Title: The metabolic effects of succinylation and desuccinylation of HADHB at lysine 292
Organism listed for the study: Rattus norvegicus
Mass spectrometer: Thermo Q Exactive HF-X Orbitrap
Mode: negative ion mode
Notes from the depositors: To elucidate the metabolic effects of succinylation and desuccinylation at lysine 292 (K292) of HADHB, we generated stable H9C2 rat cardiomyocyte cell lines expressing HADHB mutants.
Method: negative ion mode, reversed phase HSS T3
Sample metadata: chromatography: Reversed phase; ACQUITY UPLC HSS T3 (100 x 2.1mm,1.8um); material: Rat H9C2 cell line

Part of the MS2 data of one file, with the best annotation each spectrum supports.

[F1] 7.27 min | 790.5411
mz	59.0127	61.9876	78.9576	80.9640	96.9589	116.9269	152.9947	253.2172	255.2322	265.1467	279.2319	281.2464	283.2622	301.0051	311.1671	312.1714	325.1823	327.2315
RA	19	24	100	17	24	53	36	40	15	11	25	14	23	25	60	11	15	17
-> Level 3: PE 18:0_22:6 | C45H78NO8P | [M-H]-. Double-bond positions are not determined.
Peak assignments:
- 59.0127 = C2H3O2-
- 78.9576 = O3P-
- 255.2322 = C16H31O2-
- 279.2319 = C18H31O2-
- 281.2464 = C18H33O2-
- 283.2622 = C18H35O2-
- 311.1671 = C23H21N-•
- 325.1823 = C24H23N-•
- 327.2315 = C22H31O2-

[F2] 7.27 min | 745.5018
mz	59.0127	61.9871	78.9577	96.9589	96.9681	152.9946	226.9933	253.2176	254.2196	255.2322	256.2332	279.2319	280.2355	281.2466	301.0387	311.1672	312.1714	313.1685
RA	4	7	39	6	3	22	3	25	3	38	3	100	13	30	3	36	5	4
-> PG 16:0_18:2, C40H75O10P, [M-H]-; phosphatidylglycerol (or its isomer BMP) by its class-specific fragments.
Peak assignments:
- 78.9577 = O3P-
- 255.2322 = C16H31O2-
- 279.2319 = C18H31O2-
- 281.2466 = C18H33O2-

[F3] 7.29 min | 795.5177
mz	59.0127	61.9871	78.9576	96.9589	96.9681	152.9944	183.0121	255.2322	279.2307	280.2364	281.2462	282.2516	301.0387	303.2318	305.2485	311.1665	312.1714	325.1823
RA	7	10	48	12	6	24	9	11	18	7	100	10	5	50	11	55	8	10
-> [M-H]- of PG 18:1_20:4, C44H77O10P (rule-based lipid annotation).
Peak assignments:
- 59.0127 = C2H3O2-
- 78.9576 = O3P-
- 96.9681 = H2O4P-
- 255.2322 = C16H31O2-
- 279.2307 = C18H31O2-
- 281.2462 = C18H33O2-
- 303.2318 = C20H31O2-

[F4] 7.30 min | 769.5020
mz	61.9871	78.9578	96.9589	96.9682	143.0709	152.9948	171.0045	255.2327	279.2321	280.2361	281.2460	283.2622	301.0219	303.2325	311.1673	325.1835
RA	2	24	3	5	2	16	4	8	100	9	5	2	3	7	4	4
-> Level 3: PG 18:2_18:2 | C42H75O10P | [M-H]-.
Peak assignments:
- 78.9578 = O3P-
- 96.9682 = H2O4P-
- 171.0045 = C3H8O6P-
- 279.2321 = C18H31O2-
- 281.2460 = C18H33O2-

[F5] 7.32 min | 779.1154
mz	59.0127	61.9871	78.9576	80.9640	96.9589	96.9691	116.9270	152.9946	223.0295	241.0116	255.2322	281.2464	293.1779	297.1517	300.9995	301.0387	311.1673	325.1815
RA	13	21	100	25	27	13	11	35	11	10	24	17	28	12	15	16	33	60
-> No annotation.

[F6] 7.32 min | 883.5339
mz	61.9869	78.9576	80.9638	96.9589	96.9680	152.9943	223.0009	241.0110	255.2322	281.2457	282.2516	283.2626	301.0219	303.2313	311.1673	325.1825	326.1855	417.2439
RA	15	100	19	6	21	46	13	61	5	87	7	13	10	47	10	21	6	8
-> Ion formula C45H81NaO13P-; adduct and structure open. Class: Glycerophospholipids. Another ion of the same compound would help confirm this. Confidence 0.92.
Peak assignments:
- 78.9576 = O3P-
- 96.9680 = H2O4P-
- 255.2322 = C16H31O2-
- 281.2457 = C18H33O2-
- 283.2626 = C18H35O2-
- 303.2313 = C20H31O2-
- 417.2439 = C19H38NaO8-

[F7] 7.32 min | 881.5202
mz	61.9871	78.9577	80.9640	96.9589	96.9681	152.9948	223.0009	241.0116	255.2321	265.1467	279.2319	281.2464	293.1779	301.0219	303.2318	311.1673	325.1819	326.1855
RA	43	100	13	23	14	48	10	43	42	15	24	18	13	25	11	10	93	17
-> phosphatidylinositol; PI 38:6; C47H79O13P; [M-H]-.
Peak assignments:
- 78.9577 = O3P-
- 96.9681 = H2O4P-
- 255.2321 = C16H31O2-
- 279.2319 = C18H31O2-
- 281.2464 = C18H33O2-
- 303.2318 = C20H31O2-

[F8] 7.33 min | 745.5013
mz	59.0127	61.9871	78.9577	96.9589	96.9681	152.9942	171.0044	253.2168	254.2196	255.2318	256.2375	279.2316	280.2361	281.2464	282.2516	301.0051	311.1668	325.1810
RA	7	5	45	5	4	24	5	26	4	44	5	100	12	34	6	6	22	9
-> Lipid: PG 34:2 (C40H75O10P, [M-H]-).
Peak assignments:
- 59.0127 = C2H3O2-
- 78.9577 = O3P-
- 96.9681 = H2O4P-
- 171.0044 = C3H8O6P-
- 255.2318 = C16H31O2-
- 279.2316 = C18H31O2-
- 281.2464 = C18H33O2-

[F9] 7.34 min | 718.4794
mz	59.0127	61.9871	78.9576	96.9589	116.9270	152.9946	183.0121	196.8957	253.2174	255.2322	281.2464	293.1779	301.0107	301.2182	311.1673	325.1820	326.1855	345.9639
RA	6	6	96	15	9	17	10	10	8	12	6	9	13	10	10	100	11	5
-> No confident match or formula.

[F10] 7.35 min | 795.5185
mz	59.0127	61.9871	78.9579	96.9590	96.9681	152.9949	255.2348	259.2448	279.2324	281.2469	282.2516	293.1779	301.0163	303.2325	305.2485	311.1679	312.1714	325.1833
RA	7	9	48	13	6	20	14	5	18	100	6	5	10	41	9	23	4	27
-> Fragments are those of a phosphatidylglycerol (or its isomer BMP). Mass fits PG 18:1_20:4, C44H77O10P, as [M-H]-.
Peak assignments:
- 59.0127 = C2H3O2-
- 78.9579 = O3P-
- 96.9681 = H2O4P-
- 281.2469 = C18H33O2-

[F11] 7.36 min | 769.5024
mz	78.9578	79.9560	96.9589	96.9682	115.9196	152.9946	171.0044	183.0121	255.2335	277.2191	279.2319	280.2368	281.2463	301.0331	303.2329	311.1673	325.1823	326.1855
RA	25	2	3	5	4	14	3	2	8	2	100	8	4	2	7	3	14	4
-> PG 18:2_18:2, C42H75O10P, [M-H]-; phosphatidylglycerol (or its isomer BMP) by its class-specific fragments.
Peak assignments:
- 78.9578 = O3P-
- 96.9682 = H2O4P-
- 279.2319 = C18H31O2-
- 281.2463 = C18H33O2-

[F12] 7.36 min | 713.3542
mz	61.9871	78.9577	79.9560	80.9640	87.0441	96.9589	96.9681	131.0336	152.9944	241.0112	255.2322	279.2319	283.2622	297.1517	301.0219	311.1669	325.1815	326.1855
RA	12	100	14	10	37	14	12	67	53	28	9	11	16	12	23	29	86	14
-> Ion formula C32H58O15P-; adduct and structure open. Confidence 0.93.
Peak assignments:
- 78.9577 = O3P-
- 87.0441 = C4H7O2-
- 96.9681 = H2O4P-
- 131.0336 = C5H7O4-
- 241.0112 = C6H10O8P-
- 255.2322 = C16H31O2-
- 279.2319 = C18H31O2-
- 283.2622 = C18H35O2-

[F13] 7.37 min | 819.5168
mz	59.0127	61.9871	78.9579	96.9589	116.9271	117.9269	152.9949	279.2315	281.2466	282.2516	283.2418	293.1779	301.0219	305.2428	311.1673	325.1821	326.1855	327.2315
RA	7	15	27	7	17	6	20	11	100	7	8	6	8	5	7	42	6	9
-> Head-group and chain ions give phosphatidylglycerol (or its isomer BMP): PG 18:1_22:6, C46H77O10P, [M-H]-.
Peak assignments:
- 59.0127 = C2H3O2-
- 78.9579 = O3P-
- 279.2315 = C18H31O2-
- 281.2466 = C18H33O2-
- 283.2418 = C21H31-
- 327.2315 = C22H31O2-

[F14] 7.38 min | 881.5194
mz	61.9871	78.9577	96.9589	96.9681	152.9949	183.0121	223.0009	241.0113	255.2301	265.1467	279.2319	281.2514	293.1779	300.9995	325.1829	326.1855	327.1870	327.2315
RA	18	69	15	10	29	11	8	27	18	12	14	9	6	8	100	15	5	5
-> Ion formula C47H78O13P-; adduct and structure open. Class: Glycerophospholipids. Confidence 0.97.
Peak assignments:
- 78.9577 = O3P-
- 96.9681 = H2O4P-
- 241.0113 = C6H10O8P-
- 255.2301 = C16H31O2-
- 279.2319 = C18H31O2-
- 325.1829 = C14H29O8-
- 327.2315 = C22H31O2-

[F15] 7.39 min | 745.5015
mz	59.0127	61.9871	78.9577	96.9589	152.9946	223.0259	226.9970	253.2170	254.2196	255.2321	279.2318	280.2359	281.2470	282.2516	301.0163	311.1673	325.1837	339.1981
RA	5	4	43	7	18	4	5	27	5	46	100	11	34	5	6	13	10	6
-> PG 34:2, C40H75O10P, [M-H]-; phosphatidylglycerol (or its isomer BMP) by its class-specific fragments. Sum composition; the individual chains are not resolved.
Peak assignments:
- 59.0127 = C2H3O2-
- 78.9577 = O3P-
- 255.2321 = C16H31O2-
- 279.2318 = C18H31O2-
- 281.2470 = C18H33O2-

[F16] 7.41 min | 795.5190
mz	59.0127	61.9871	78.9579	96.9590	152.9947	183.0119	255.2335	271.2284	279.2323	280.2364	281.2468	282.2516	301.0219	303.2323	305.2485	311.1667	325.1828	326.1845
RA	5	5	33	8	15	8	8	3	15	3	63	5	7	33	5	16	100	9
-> [M-H]- of PG 18:1_20:4, C44H77O10P (rule-based lipid annotation).
Peak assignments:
- 59.0127 = C2H3O2-
- 78.9579 = O3P-
- 281.2468 = C18H33O2-
- 303.2323 = C20H31O2-

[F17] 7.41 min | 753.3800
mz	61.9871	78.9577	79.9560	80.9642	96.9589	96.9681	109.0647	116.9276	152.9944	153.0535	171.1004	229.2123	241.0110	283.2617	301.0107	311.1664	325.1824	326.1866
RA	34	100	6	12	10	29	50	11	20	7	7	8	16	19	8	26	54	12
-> Ion formula C35H62O15P-; adduct and structure open. Confidence 0.96.
Peak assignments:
- 78.9577 = O3P-
- 96.9681 = H2O4P-
- 109.0647 = C7H9O-
- 241.0110 = C6H10O8P-
- 283.2617 = C18H35O2-

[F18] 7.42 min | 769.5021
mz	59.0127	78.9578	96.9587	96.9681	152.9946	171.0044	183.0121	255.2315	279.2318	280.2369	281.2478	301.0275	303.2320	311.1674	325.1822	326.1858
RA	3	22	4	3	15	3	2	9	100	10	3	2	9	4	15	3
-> PG 18:2_18:2, C42H75O10P, [M-H]-; phosphatidylglycerol (or its isomer BMP) by its class-specific fragments.
Peak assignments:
- 78.9578 = O3P-
- 255.2315 = C16H31O2-
- 279.2318 = C18H31O2-
- 303.2320 = C20H31O2-

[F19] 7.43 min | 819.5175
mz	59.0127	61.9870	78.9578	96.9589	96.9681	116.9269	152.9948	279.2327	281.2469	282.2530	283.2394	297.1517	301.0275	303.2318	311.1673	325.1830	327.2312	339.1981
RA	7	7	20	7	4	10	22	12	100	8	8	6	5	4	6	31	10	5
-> Level 3: PG 18:1_22:6 | C46H77O10P | [M-H]-.
Peak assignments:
- 59.0127 = C2H3O2-
- 78.9578 = O3P-
- 281.2469 = C18H33O2-
- 327.2312 = C22H31O2-

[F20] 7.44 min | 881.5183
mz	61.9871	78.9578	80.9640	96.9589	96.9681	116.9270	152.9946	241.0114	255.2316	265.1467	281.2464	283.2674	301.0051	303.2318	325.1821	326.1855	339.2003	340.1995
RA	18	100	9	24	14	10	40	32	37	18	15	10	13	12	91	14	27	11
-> Ion formula C47H78O13P-; adduct and structure open. Confidence 0.97.
Peak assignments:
- 78.9578 = O3P-
- 96.9681 = H2O4P-
- 255.2316 = C16H31O2-
- 281.2464 = C18H33O2-
- 303.2318 = C20H31O2-
- 339.2003 = C15H31O8-

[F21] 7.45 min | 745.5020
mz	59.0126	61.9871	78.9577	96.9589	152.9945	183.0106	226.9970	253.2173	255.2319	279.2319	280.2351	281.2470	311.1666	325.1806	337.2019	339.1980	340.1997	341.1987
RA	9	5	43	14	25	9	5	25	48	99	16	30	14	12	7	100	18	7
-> Fragments are those of a phosphatidylglycerol (or its isomer BMP). Mass fits PG 34:2, C40H75O10P, as [M-H]-. Only the total of carbons and double bonds is known.
Peak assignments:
- 59.0126 = C2H3O2-
- 78.9577 = O3P-
- 255.2319 = C16H31O2-
- 279.2319 = C18H31O2-
- 281.2470 = C18H33O2-

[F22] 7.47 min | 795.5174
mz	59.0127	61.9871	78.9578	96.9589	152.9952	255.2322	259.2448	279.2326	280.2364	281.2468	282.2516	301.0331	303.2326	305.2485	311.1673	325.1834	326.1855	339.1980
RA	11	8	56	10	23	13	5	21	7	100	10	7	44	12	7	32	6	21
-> Level 3: PG 18:1_20:4 | C44H77O10P | [M-H]-. Double-bond positions are not determined.
Peak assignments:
- 59.0127 = C2H3O2-
- 78.9578 = O3P-
- 255.2322 = C16H31O2-
- 281.2468 = C18H33O2-
- 301.0331 = C15H9O7-

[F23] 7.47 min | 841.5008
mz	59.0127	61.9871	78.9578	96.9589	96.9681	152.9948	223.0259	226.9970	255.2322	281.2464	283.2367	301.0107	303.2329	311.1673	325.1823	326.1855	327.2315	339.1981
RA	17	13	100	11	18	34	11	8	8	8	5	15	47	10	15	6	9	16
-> Level 3: PG 20:4_22:6 | C48H75O10P | [M-H]-.
Peak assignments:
- 59.0127 = C2H3O2-
- 78.9578 = O3P-
- 96.9681 = H2O4P-
- 255.2322 = C16H31O2-
- 281.2464 = C18H33O2-
- 327.2315 = C22H31O2-

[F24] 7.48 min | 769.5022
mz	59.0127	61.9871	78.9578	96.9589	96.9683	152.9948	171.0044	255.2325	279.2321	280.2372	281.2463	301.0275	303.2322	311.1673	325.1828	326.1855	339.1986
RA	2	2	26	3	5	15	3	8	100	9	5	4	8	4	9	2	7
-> Head-group and chain ions give phosphatidylglycerol (or its isomer BMP): PG 18:2_18:2, C42H75O10P, [M-H]-.
Peak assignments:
- 78.9578 = O3P-
- 96.9683 = H2O4P-
- 279.2321 = C18H31O2-
- 281.2463 = C18H33O2-
- 303.2322 = C20H31O2-

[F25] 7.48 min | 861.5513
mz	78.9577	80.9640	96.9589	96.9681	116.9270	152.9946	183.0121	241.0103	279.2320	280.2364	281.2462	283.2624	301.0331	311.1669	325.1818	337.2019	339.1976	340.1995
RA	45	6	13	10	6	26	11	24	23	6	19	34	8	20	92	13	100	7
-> Level 3: PI 36:2 | C45H83O13P | [M-H]-.
Peak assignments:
- 78.9577 = O3P-
- 96.9681 = H2O4P-
- 241.0103 = C6H10O8P-
- 279.2320 = C18H31O2-
- 281.2462 = C18H33O2-
- 283.2624 = C18H35O2-
- 301.0331 = C15H9O7-

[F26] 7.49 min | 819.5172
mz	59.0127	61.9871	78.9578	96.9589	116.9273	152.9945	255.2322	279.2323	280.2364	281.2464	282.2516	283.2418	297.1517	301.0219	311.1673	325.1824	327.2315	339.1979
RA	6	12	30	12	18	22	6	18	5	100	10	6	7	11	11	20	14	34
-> [M-H]- of PG 18:1_22:6, C46H77O10P (rule-based lipid annotation).
Peak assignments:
- 59.0127 = C2H3O2-
- 78.9578 = O3P-
- 255.2322 = C16H31O2-
- 279.2323 = C18H31O2-
- 281.2464 = C18H33O2-
- 283.2418 = C21H31-
- 327.2315 = C22H31O2-

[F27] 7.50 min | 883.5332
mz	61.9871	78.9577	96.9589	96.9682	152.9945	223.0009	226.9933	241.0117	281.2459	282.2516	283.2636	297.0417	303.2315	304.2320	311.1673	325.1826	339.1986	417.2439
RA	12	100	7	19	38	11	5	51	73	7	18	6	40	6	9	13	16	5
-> Ion formula C45H81NaO13P-; adduct and structure open. Class: Glycerophospholipids. Another ion of the same compound would help confirm this. Confidence 0.91.
Peak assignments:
- 78.9577 = O3P-
- 96.9682 = H2O4P-
- 281.2459 = C18H33O2-
- 283.2636 = C18H35O2-
- 303.2315 = C20H31O2-
- 339.1986 = C15H31O8-
- 417.2439 = C19H38NaO8-

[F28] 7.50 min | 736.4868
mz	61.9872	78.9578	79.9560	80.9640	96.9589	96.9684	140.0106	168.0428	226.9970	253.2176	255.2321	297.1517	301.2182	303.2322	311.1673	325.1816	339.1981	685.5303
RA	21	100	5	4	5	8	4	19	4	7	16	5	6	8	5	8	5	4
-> Ion formula C41H71NO8P-; adduct and structure open. Confidence 0.95.
Peak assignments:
- 78.9578 = O3P-
- 96.9684 = H2O4P-
- 168.0428 = C4H11NO4P-
- 255.2321 = C16H31O2-
- 303.2322 = C20H31O2-

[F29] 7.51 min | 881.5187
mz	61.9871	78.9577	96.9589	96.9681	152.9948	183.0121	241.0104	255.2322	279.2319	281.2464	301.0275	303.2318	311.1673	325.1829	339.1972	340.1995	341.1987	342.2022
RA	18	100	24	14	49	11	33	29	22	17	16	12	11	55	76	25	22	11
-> Level 3: PI 38:6 | C47H79O13P | [M-H]-.
Peak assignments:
- 78.9577 = O3P-
- 96.9681 = H2O4P-
- 241.0104 = C6H10O8P-
- 255.2322 = C16H31O2-
- 279.2319 = C18H31O2-
- 281.2464 = C18H33O2-
- 303.2318 = C20H31O2-
- 325.1829 = C14H29O8-
